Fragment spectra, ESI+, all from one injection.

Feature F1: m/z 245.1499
BIG PEAKS [50-100%]: 245.1497 [C11H21N2O4+ precursor], 100.0758 [C5H10NO+] | MID-SIZE PEAKS [10-50%]: 84.0811 [C5H10N+], 118.0863 [C5H12NO2+], 101.0596 [C5H9O2+], 70.0656 [C4H8N+] | SMALL PEAKS [0-10%]: 132.0660 [C5H10NO3+], 114.0916 [C6H12NO+], 72.0812 [C4H10N+], 200.1290 [C10H18NO3+], 86.0602 [C4H8NO+], 130.0864 [C6H12NO2+], 116.0707 [C5H10NO2+], 112.1119 [C7H14N+], 86.0969 [C5H12N+], 84.0446 [C4H6NO+], 220.2105, 128.1072, 115.0862, 58.0658, 112.0410, 73.9691, 56.0500, 88.0394, 65.0483
Interpretation: Ion formula C11H21N2O4+; adduct and structure open. Likely class: Carboxylic acids and derivatives. Confidence 1.00. Retention time: 28 s.

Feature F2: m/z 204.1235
BIG PEAKS [50-100%]: 158.1178 [C8H16NO2+], 138.0550 [C7H8NO2+], 126.0549 [C6H8NO2+], 158.1296 | MID-SIZE PEAKS [10-50%]: 204.1214 [C9H18NO4+ precursor], 84.0446 [C4H6NO+], 88.0395 [C3H6NO2+], 100.0758 [C5H10NO+], 134.0812 [C5H12NO3+], 87.0443 [C4H7O2+], 144.1021 [C7H14NO2+], 84.0810 [C5H10N+], 144.0655 [C6H10NO3+], 71.0496 [C4H7O+], 130.0872 [C6H12NO2+], 71.0608, 176.0711, 158.0818 [C7H12NO3+] | SMALL PEAKS [0-10%]: 112.1121 [C7H14N+], 86.0964 [C5H12N+], 118.0865 [C5H12NO2+], 186.0589, 140.1065 [C8H14NO+], 70.0655 [C4H8N+], 168.0658, 85.0286 [C4H5O2+], 98.0965 [C6H12N+], 116.0704 [C5H10NO2+]
Interpretation: Ion formula C9H18NO4+; adduct and structure open. Likely class: Carboxylic acids and derivatives. Confidence 0.99. Retention time: 26 s.

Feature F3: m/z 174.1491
BIG PEAKS [50-100%]: 174.1491 [C9H20NO2+ precursor], 101.0599 [C5H9O2+] | MID-SIZE PEAKS [10-50%]: 100.0758 [C5H10NO+], 86.0967 [C5H12N+], 55.0548 [C4H7+], 128.0708, 74.0967 [C4H12N+], 57.0705 [C4H9+], 83.0493 [C5H7O+] | SMALL PEAKS [0-10%]: 156.1388 [C9H18NO+], 116.0712 [C5H10NO2+], 70.0656 [C4H8N+], 72.0812 [C4H10N+], 60.0561, 158.0606, 146.0602, 56.0500 [C3H6N+], 72.0446 [C3H6NO+], 75.0111, 71.0744
Interpretation: Likely formula C9H19NO2 ([M+H]+, ion C9H20NO2+). Confidence 0.95. Retention time: 33 s.

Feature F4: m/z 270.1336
BIG PEAKS [50-100%]: 270.1326 [C13H20NO5+ precursor] | MID-SIZE PEAKS [10-50%]: 140.0706 [C7H10NO2+], 224.1284 [C12H18NO3+], 85.0649 [C5H9O+], 211.1446 | SMALL PEAKS [0-10%]: 255.8895, 193.2151, 169.0975, 85.0346, 85.0293 [C4H5O2+], 64.0470, 84.0809 [C5H10N+]
Interpretation: Best ion formula, uncertain: C13H20NO5+. Confidence 0.82. Retention time: 43 s.

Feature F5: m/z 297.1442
BIG PEAKS [50-100%]: 297.1444 [C14H21N2O5+ precursor], 192.1020 [C11H14NO2+] | MID-SIZE PEAKS [10-50%]: 210.1130 [C11H16NO3+], 126.0550 [C6H8NO2+], 84.0810 [C5H10N+], 255.1330 [C12H19N2O4+] | SMALL PEAKS [0-10%]: 194.1180 [C11H16NO2+], 279.1333 [C14H19N2O4+], 86.0967 [C5H12N+], 253.1563, 197.0902, 130.0865 [C6H12NO2+], 152.0685, 211.1429
Interpretation: Likely formula C14H20N2O5 ([M+H]+, ion C14H21N2O5+). Confidence 0.96. Retention time: 31 s.
Structure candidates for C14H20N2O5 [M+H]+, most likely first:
  CC(=O)NC(CCCCn1cc(O)c(=O)cc1C)C(=O)O (in silico) (0.07)
  CC(=O)NC(CCCCn1ccc(=O)c(O)c1C)C(=O)O (in silico) (0.05)
  CC(=O)NC(CCCCNCC(=O)c1ccco1)C(=O)O (in silico) (0.04)
  other (0.84)

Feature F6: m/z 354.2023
BIG PEAKS [50-100%]: 354.2035 [C17H28N3O5+ precursor], 291.1701 [C16H23N2O3+] | MID-SIZE PEAKS [10-50%]: 84.0810 [C5H10N+], 309.1812 [C16H25N2O4+] | SMALL PEAKS [0-10%]: 191.1186 [C11H15N2O+], 130.0864 [C6H12NO2+], 225.1236 [C11H17N2O3+], 207.1123 [C11H15N2O2+], 70.0656 [C4H8N+], 337.1777, 310.2150, 98.1110, 98.0962
Interpretation: Best ion formula, uncertain: C17H28N3O5+. Confidence 0.64. Retention time: 30 s.

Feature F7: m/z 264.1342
BIG PEAKS [50-100%]: 127.0868 [C6H11N2O+] | MID-SIZE PEAKS [10-50%]: 58.0657 [C3H8N+], 264.1341 [C13H18N3O3+ precursor], 84.0811 [C5H10N+] | SMALL PEAKS [0-10%]: 150.0551 [C8H8NO2+], 122.0714 [C6H8N3+], 176.0705 [C10H10NO2+], 219.0777, 95.0603 [C5H7N2+], 166.0738, 221.0924, 218.0488
Interpretation: Best ion formula, uncertain: C13H18N3O3+. This ion alone may not settle the call. Confidence 0.78. Retention time: 26 s.

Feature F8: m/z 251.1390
BIG PEAKS [50-100%]: 251.1391 [C13H19N2O3+ precursor] | MID-SIZE PEAKS [10-50%]: 148.1124 [C10H14N+], 84.0811 [C5H10N+], 151.0867 [C8H11N2O+], 192.1026 [C11H14NO2+], 94.0654 [C6H8N+], 134.0968 [C9H12N+] | SMALL PEAKS [0-10%]: 146.0965 [C10H12N+], 110.0716, 70.0656 [C4H8N+], 213.0526, 73.9437, 66.9875, 162.0545 [C9H8NO2+], 67.0551 [C5H7+], 82.0656 [C5H8N+], 121.0654 [C8H9O+]
Interpretation: Ion formula C13H19N2O3+; adduct and structure open. Confidence 0.96. Retention time: 31 s.
Structure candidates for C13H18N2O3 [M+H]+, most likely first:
  CC(=O)N1CCCCC1c1ccc(C(=O)O)n1C (0.20)
  2-[(2-anilinoacetyl)amino]-3-methylbutanoic acid, CC(C)C(NC(=O)CNc1ccccc1)C(=O)O (0.07)
  other (0.73)

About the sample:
Organism: Mus musculus
Acquired on: Q Exactive
Study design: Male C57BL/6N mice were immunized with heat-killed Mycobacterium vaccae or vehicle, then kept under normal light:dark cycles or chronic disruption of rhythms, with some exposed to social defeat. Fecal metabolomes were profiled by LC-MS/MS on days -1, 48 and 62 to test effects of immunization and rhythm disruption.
This injection: strain: C57BL/6N; latitude and longitude as deposited: 40.10 N, 107.25 W; social defeat: SHC; setting: chronic disruption of rhythms; treatment: heat-killed Mycobacterium vaccae immunization (vs vehicle); material: feces; method: C18 reverse phase, positive mode, Q Exactive; time: day -1
Project: ONR Primary - Stool
Tags: GNPS, stool, sleep, metabolomics
